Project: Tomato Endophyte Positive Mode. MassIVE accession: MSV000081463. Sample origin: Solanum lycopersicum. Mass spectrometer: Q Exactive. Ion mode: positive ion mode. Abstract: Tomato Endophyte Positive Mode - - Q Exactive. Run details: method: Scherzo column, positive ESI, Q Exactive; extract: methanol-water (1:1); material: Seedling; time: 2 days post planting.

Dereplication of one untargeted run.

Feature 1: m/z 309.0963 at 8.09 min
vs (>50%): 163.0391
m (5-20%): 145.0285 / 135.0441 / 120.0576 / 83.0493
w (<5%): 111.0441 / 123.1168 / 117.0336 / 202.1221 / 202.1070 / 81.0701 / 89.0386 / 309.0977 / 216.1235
The ion is C15H17O7+. Estimated probability 1.00.
Peak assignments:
309.0977 = C15H17O7+ precursor
163.0391 = C9H7O3+
145.0285 = C9H5O2+
135.0441 = C8H7O2+
111.0441 = C6H7O2+
83.0493 = C5H7O+

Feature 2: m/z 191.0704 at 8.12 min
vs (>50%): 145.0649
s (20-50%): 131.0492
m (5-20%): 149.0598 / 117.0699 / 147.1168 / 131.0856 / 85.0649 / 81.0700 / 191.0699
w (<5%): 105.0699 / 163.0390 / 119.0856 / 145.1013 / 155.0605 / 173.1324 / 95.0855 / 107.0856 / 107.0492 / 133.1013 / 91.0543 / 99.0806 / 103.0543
The ion is C11H11O3+. Estimated probability 1.00.
Peak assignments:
191.0699 = C11H11O3+ precursor
163.0390 = C9H7O3+
149.0598 = C9H9O2+
145.0649 = C10H9O+
131.0492 = C9H7O+
119.0856 = C9H11+
117.0699 = C9H9+
105.0699 = C8H9+

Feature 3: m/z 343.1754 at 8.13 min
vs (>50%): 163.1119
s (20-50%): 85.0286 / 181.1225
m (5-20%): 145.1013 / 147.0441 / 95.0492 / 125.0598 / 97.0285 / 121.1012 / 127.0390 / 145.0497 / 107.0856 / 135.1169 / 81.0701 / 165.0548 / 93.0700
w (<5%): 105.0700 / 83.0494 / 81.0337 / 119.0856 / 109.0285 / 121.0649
The ion is C17H27O7+. Estimated probability 0.99.
Peak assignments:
181.1225 = C11H17O2+
165.0548 = C9H9O3+
163.1119 = C11H15O+
147.0441 = C9H7O2+
145.1013 = C11H13+
145.0497 = C6H9O4+
135.1169 = C10H15+
127.0390 = C6H7O3+
125.0598 = C7H9O2+
121.1012 = C9H13+
107.0856 = C8H11+
105.0700 = C8H9+
97.0285 = C5H5O2+
95.0492 = C6H7O+
93.0700 = C7H9+
85.0286 = C4H5O2+
83.0494 = C5H7O+
81.0701 = C6H9+
81.0337 = C5H5O+

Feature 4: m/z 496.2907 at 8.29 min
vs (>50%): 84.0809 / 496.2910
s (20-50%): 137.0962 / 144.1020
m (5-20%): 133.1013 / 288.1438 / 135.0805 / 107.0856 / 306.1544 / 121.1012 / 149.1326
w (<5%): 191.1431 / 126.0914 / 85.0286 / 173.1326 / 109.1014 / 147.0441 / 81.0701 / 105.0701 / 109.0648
The ion is C26H42NO8+. Estimated probability 0.97.
Peak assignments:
496.2910 = C26H42NO8+ precursor
306.1544 = C13H24NO7+
288.1438 = C13H22NO6+
191.1431 = C13H19O+
149.1326 = C11H17+
144.1020 = C7H14NO2+
137.0962 = C9H13O+
135.0805 = C9H11O+
133.1013 = C10H13+
121.1012 = C9H13+
107.0856 = C8H11+
84.0809 = C5H10N+

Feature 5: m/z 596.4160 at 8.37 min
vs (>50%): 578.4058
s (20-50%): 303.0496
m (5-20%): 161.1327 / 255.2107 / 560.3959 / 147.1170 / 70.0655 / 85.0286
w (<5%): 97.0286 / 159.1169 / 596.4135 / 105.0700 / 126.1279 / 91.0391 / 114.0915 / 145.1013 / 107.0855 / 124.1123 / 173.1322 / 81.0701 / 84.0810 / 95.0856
Ion C33H58NO8+, likely [M+H]+ of C33H57NO8; structure open. Likely class: Steroids and steroid derivatives. Estimated probability 0.90.
Peak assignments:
596.4135 = C33H58NO8+ precursor
578.4058 = C33H56NO7+
560.3959 = C33H54NO6+
255.2107 = C19H27+
161.1327 = C12H17+
159.1169 = C12H15+
147.1170 = C11H15+
126.1279 = C8H16N+
105.0700 = C8H9+
97.0286 = C5H5O2+
85.0286 = C4H5O2+
70.0655 = C4H8N+
Ranked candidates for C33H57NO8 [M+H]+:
0.14 Jurubin, CC(CCC1(O)OC2CC3C4CCC5CC(N)CCC5(C)C4CCC3(C)C2C1C)COC1OC(CO)C(O)C(O)C1O
0.09 CC1CCC2(NC1)OC1CC3C4CCC5CC(OC(O)C(O)C(O)C(O)C(O)CO)CCC5(C)C4CCC3(C)C1C2C (in silico)
0.77 none of these

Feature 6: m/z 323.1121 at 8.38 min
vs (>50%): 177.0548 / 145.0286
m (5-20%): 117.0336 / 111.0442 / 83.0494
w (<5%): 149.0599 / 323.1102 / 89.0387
The ion is C16H19O7+. Likely class: Cinnamic acids and derivatives. Estimated probability 1.00.
Peak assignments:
323.1102 = C16H19O7+ precursor
177.0548 = C10H9O3+
149.0599 = C9H9O2+
145.0286 = C9H5O2+
117.0336 = C8H5O+
111.0442 = C6H7O2+
83.0494 = C5H7O+

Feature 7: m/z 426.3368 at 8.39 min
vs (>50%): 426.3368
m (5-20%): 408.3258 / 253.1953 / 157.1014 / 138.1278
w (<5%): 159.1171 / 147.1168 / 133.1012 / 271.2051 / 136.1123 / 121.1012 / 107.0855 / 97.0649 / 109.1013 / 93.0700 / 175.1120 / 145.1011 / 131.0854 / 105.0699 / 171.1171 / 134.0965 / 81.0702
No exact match. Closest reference: Solasodine, CC1CCC2(NC1)OC1CC3C4CC=C5CC(O)CCC5(C)C4CCC3(C)C1C2C ([M+H]+ 414.3367), shifted by +12.0000 (+C). 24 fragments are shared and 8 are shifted. Ion C28H44NO2+, neutral C28H43NO2. The formula is firmer than the structure.
Peak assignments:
426.3368 = C28H44NO2+ precursor
408.3258 = C28H42NO+
271.2051 = C19H27O+
253.1953 = C19H25+
175.1120 = C12H15O+
171.1171 = C13H15+
159.1171 = C12H15+
157.1014 = C12H13+
147.1168 = C11H15+
145.1011 = C11H13+
138.1278 = C9H16N+
136.1123 = C9H14N+
133.1012 = C10H13+
131.0854 = C10H11+
121.1012 = C9H13+
109.1013 = C8H13+
107.0855 = C8H11+
105.0699 = C8H9+
93.0700 = C7H9+
81.0702 = C6H9+

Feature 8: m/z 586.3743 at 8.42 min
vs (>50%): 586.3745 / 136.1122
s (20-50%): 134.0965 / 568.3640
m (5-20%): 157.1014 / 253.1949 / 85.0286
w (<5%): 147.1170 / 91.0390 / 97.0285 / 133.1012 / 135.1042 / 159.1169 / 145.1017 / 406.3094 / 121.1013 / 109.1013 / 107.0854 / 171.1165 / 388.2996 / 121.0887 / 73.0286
The ion is C34H52NO7+. Estimated probability 0.93.
Peak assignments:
586.3745 = C34H52NO7+ precursor
568.3640 = C34H50NO6+
406.3094 = C28H40NO+
253.1949 = C19H25+
171.1165 = C13H15+
159.1169 = C12H15+
157.1014 = C12H13+
147.1170 = C11H15+
145.1017 = C11H13+
136.1122 = C9H14N+
134.0965 = C9H12N+
133.1012 = C10H13+
121.1013 = C9H13+
109.1013 = C8H13+
107.0854 = C8H11+
97.0285 = C5H5O2+
91.0390 = C3H7O3+
85.0286 = C4H5O2+

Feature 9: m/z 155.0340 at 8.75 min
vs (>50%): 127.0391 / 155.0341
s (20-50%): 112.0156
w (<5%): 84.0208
Ion C7H7O4+, likely [M+H]+ of C7H6O4; structure open. Estimated probability 0.88.
Peak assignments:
155.0341 = C7H7O4+ precursor
127.0391 = C6H7O3+
112.0156 = C5H4O3+•
Ranked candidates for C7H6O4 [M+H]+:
0.22 3-methoxy-4-oxopyran-2-carbaldehyde, COc1c(C=O)occc1=O
0.78 none of these

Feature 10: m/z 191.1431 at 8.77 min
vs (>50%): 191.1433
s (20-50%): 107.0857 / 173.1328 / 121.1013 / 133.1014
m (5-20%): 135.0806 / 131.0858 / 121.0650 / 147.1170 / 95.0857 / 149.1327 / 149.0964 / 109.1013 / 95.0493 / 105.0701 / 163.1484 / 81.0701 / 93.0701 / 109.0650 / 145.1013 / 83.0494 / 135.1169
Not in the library, but it fragments like b-Caryophyllene oxide (C=C1CCC2OC2(C)CCC2C1CC2(C)C) offset by -30.0470 = -C2H6. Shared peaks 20, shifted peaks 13. So [M+H]+ of C13H18O. The scaffold is a hypothesis.
Peak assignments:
191.1433 = C13H19O+ precursor
173.1328 = C13H17+
163.1484 = C12H19+
149.1327 = C11H17+
149.0964 = C10H13O+
147.1170 = C11H15+
145.1013 = C11H13+
135.1169 = C10H15+
135.0806 = C9H11O+
133.1014 = C10H13+
131.0858 = C10H11+
121.1013 = C9H13+
121.0650 = C8H9O+
109.1013 = C8H13+
109.0650 = C7H9O+
107.0857 = C8H11+
105.0701 = C8H9+
95.0857 = C7H11+
95.0493 = C6H7O+
93.0701 = C7H9+
83.0494 = C5H7O+
81.0701 = C6H9+

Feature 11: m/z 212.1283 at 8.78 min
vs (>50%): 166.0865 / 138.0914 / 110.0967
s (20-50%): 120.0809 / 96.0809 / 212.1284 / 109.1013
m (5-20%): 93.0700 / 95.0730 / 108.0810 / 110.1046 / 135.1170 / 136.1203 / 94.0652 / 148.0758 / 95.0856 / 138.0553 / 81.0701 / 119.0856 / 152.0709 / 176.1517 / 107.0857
Ion C11H18NO3+, likely [M+H]+ of C11H17NO3; structure open. Estimated probability 0.91.
Peak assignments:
212.1284 = C11H18NO3+ precursor
166.0865 = C9H12NO2+
152.0709 = C8H10NO2+
148.0758 = C9H10NO+
138.0914 = C8H12NO+
138.0553 = C7H8NO2+
135.1170 = C10H15+
120.0809 = C8H10N+
119.0856 = C9H11+
110.0967 = C7H12N+
109.1013 = C8H13+
108.0810 = C7H10N+
107.0857 = C8H11+
96.0809 = C6H10N+
95.0856 = C7H11+
94.0652 = C6H8N+
93.0700 = C7H9+
81.0701 = C6H9+

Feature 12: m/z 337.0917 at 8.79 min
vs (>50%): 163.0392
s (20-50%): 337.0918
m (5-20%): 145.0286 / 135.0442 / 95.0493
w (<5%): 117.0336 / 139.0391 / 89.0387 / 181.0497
Ion C16H17O8+, likely [M+H]+ of C16H16O8; structure open. Estimated probability 0.80.
Peak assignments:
337.0918 = C16H17O8+ precursor
163.0392 = C9H7O3+
145.0286 = C9H5O2+
135.0442 = C8H7O2+
95.0493 = C6H7O+
Ranked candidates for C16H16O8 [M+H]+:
0.14 Dactylifric acid, O=C(C=Cc1ccc(O)c(O)c1)OC1C=C(C(=O)O)CC(O)C1O
0.09 3-Caffeoylquinic acid lactone, O=C(C=Cc1ccc(O)c(O)c1)OC1CC2(O)CC(OC2=O)C1O
0.07 4-o-caffeoylshikimic acid, O=C(C=Cc1ccc(O)c(O)c1)OC1C(O)C=C(C(=O)O)CC1O
0.05 O=C(C=Cc1ccc(O)c(O)c1)OC12CC(O)C(O)C(C1)OC2=O
0.65 none of these

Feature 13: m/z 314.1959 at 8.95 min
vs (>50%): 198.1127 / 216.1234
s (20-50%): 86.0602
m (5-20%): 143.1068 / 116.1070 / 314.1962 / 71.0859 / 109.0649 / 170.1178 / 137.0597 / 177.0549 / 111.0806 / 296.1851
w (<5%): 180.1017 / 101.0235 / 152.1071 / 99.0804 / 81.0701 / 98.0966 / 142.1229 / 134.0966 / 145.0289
The ion is C16H28NO5+. Estimated probability 0.99.
Peak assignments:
314.1962 = C16H28NO5+ precursor
296.1851 = C16H26NO4+
216.1234 = C10H18NO4+
198.1127 = C10H16NO3+
180.1017 = C10H14NO2+
170.1178 = C9H16NO2+
152.1071 = C9H14NO+
143.1068 = C8H15O2+
137.0597 = C8H9O2+
116.1070 = C6H14NO+
111.0806 = C7H11O+
109.0649 = C7H9O+
101.0235 = C4H5O3+
86.0602 = C4H8NO+
71.0859 = C5H11+

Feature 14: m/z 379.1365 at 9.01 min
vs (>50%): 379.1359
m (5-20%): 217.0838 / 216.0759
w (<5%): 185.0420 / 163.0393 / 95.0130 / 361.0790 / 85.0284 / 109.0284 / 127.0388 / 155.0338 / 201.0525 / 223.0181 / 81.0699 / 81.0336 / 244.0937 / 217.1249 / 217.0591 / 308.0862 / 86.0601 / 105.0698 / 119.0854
Ion C17H24NaO8+, likely [M+Na]+ of C17H24O8; structure open. Estimated probability 0.99.
Peak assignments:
379.1359 = C17H24NaO8+ precursor
217.0838 = C11H14NaO3+
216.0759 = C11H13NaO3+•
201.0525 = C10H10NaO3+
185.0420 = C6H10NaO5+
163.0393 = C9H7O3+
155.0338 = C7H7O4+
127.0388 = C6H7O3+
119.0854 = C9H11+
109.0284 = C6H5O2+
105.0698 = C8H9+
95.0130 = C5H3O2+
85.0284 = C4H5O2+
81.0699 = C6H9+
81.0336 = C5H5O+

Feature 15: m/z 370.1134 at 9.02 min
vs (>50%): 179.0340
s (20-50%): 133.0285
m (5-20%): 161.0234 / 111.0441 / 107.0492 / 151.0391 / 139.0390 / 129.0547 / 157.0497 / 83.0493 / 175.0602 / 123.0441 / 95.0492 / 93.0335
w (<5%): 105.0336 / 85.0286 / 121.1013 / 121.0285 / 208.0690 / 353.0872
The ion is C16H20NO9+. Estimated probability 1.00.
Peak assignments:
179.0340 = C9H7O4+
175.0602 = C7H11O5+
161.0234 = C9H5O3+
157.0497 = C7H9O4+
151.0391 = C8H7O3+
139.0390 = C7H7O3+
133.0285 = C8H5O2+
129.0547 = C6H9O3+
123.0441 = C7H7O2+
111.0441 = C6H7O2+
107.0492 = C7H7O+
95.0492 = C6H7O+
93.0335 = C6H5O+
83.0493 = C5H7O+

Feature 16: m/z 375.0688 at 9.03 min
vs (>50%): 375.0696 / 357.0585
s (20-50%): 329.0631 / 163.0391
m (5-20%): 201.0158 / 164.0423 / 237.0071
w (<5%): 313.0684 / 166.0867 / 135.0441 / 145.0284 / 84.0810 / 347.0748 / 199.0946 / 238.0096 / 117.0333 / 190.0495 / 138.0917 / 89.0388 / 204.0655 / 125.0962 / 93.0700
Ion C16H16NaO9+, likely [M+Na]+ of C16H16O9; structure open. Estimated probability 0.98.
Peak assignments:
375.0696 = C16H16NaO9+ precursor
357.0585 = C16H14NaO8+
347.0748 = C15H16NaO8+
329.0631 = C15H14NaO7+
313.0684 = C15H14NaO6+
201.0158 = C9H6NaO4+
163.0391 = C9H7O3+
145.0284 = C9H5O2+
135.0441 = C8H7O2+
Ranked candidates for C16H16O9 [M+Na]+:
0.13 Chlorogenoquinone (Not validated), O=C(C=CC1=CC(=O)C(=O)C=C1)OC1CC(O)(C(=O)O)CC(O)C1O
0.87 none of these

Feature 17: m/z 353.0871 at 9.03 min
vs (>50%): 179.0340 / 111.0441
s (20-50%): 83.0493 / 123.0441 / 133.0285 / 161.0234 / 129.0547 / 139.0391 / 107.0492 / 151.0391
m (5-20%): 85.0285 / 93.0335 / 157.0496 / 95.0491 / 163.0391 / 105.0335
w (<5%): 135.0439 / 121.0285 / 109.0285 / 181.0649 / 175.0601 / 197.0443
Ion C16H17O9+, likely [M+H]+ of C16H16O9; structure open. Estimated probability 0.84.
Peak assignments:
179.0340 = C9H7O4+
163.0391 = C9H7O3+
161.0234 = C9H5O3+
157.0496 = C7H9O4+
151.0391 = C8H7O3+
139.0391 = C7H7O3+
135.0439 = C8H7O2+
133.0285 = C8H5O2+
129.0547 = C6H9O3+
123.0441 = C7H7O2+
121.0285 = C7H5O2+
111.0441 = C6H7O2+
109.0285 = C6H5O2+
107.0492 = C7H7O+
105.0335 = C7H5O+
95.0491 = C6H7O+
93.0335 = C6H5O+
85.0285 = C4H5O2+
83.0493 = C5H7O+
Ranked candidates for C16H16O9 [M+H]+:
0.29 Chlorogenoquinone (Not validated), O=C(C=CC1=CC(=O)C(=O)C=C1)OC1CC(O)(C(=O)O)CC(O)C1O
0.71 none of these

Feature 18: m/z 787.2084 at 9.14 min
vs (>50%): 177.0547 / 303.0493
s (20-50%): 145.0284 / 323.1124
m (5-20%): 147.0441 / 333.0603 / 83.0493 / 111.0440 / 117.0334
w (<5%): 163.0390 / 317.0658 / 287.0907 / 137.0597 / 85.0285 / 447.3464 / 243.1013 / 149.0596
Ion C37H39O19+, likely [M+H]+ of C37H38O19; structure open. Likely class: Flavonoids. Estimated probability 0.95.
Peak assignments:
333.0603 = C16H13O8+
323.1124 = C16H19O7+
317.0658 = C16H13O7+
303.0493 = C15H11O7+
287.0907 = C16H15O5+
177.0547 = C10H9O3+
163.0390 = C9H7O3+
147.0441 = C9H7O2+
145.0284 = C9H5O2+
117.0334 = C8H5O+
111.0440 = C6H7O2+
83.0493 = C5H7O+

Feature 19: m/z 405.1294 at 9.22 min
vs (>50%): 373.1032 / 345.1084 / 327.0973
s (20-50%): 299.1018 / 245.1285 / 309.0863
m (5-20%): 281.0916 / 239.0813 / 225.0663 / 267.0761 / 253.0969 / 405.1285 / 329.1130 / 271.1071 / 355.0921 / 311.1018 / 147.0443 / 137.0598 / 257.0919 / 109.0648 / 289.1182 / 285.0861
Ion C19H21N2O8+, likely [M+H]+ of C19H20N2O8; structure open. Estimated probability 0.84.
Peak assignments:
405.1285 = C19H21N2O8+ precursor
373.1032 = C18H17N2O7+
355.0921 = C18H15N2O6+
345.1084 = C17H17N2O6+
329.1130 = C17H17N2O5+
327.0973 = C17H15N2O5+
311.1018 = C17H15N2O4+
309.0863 = C17H13N2O4+
299.1018 = C16H15N2O4+
289.1182 = C15H17N2O4+
285.0861 = C15H13N2O4+
281.0916 = C16H13N2O3+
271.1071 = C15H15N2O3+
267.0761 = C15H11N2O3+
257.0919 = C14H13N2O3+
253.0969 = C15H13N2O2+
245.1285 = C14H17N2O2+
239.0813 = C14H11N2O2+
225.0663 = C13H9N2O2+
147.0443 = C9H7O2+
137.0598 = C8H9O2+
109.0648 = C7H9O+

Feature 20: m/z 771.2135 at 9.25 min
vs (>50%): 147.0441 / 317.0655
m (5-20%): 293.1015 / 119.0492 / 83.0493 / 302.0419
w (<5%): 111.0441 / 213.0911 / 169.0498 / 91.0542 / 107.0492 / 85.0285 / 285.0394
The ion is C37H39O18+. Likely class: Flavonoids. Estimated probability 0.96.
Peak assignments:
317.0655 = C16H13O7+
293.1015 = C15H17O6+
147.0441 = C9H7O2+
119.0492 = C8H7O+
111.0441 = C6H7O2+
83.0493 = C5H7O+

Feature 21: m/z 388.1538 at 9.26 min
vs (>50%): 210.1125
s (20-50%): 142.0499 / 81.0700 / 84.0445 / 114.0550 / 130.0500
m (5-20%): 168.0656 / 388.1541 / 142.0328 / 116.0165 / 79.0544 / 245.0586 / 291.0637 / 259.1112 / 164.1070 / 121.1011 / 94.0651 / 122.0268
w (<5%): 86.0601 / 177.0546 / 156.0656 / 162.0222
Ion C16H26N3O6S+, likely [M+H]+ of C16H25N3O6S; structure open. Estimated probability 0.93.
Peak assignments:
388.1541 = C16H26N3O6S+ precursor
291.0637 = C10H15N2O6S+
259.1112 = C11H19N2O3S+
245.0586 = C9H13N2O4S+
210.1125 = C11H16NO3+
177.0546 = C10H9O3+
168.0656 = C8H10NO3+
164.1070 = C10H14NO+
162.0222 = C5H8NO3S+
156.0656 = C7H10NO3+
142.0499 = C6H8NO3+
142.0328 = C6H8NOS+
130.0500 = C5H8NO3+
122.0268 = C3H8NO2S+
121.1011 = C9H13+
116.0165 = C4H6NOS+
114.0550 = C5H8NO2+
94.0651 = C6H8N+
86.0601 = C4H8NO+
84.0445 = C4H6NO+
81.0700 = C6H9+
79.0544 = C6H7+

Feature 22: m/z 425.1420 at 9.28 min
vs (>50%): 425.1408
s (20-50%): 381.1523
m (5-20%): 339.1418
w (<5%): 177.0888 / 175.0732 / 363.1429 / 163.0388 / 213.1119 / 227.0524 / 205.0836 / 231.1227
Ion C18H26NaO10+, likely [M+Na]+ of C18H26O10; structure open. Estimated probability 0.97.
Peak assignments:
425.1408 = C18H26NaO10+ precursor
381.1523 = C17H26NaO8+
339.1418 = C15H24NaO7+
177.0888 = C9H14NaO2+

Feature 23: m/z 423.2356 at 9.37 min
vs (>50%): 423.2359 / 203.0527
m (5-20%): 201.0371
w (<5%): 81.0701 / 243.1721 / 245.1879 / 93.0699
Ion C21H36NaO7+, likely [M+Na]+ of C21H36O7; structure open. Estimated probability 0.98.
Peak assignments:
423.2359 = C21H36NaO7+ precursor
203.0527 = C6H12NaO6+
201.0371 = C6H10NaO6+

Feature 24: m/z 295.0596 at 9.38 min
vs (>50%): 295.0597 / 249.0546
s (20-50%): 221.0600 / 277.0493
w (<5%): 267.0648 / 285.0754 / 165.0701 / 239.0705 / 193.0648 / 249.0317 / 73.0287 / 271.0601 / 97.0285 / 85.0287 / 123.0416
The ion is C17H11O5+. Estimated probability 0.97.
Peak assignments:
295.0597 = C17H11O5+ precursor
277.0493 = C17H9O4+
267.0648 = C16H11O4+
249.0546 = C16H9O3+
239.0705 = C15H11O3+
221.0600 = C15H9O2+
193.0648 = C14H9O+
165.0701 = C13H9+

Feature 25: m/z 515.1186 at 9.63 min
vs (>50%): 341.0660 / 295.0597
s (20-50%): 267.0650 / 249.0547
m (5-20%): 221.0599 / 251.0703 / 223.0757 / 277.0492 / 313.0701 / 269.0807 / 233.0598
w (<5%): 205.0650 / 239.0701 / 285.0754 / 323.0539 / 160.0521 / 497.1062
The ion is C25H23O12+. Estimated probability 1.00.
Peak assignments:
341.0660 = C18H13O7+
313.0701 = C17H13O6+
295.0597 = C17H11O5+
277.0492 = C17H9O4+
269.0807 = C16H13O4+
267.0650 = C16H11O4+
251.0703 = C16H11O3+
249.0547 = C16H9O3+
233.0598 = C16H9O2+
223.0757 = C15H11O2+
221.0599 = C15H9O2+
205.0650 = C15H9O+
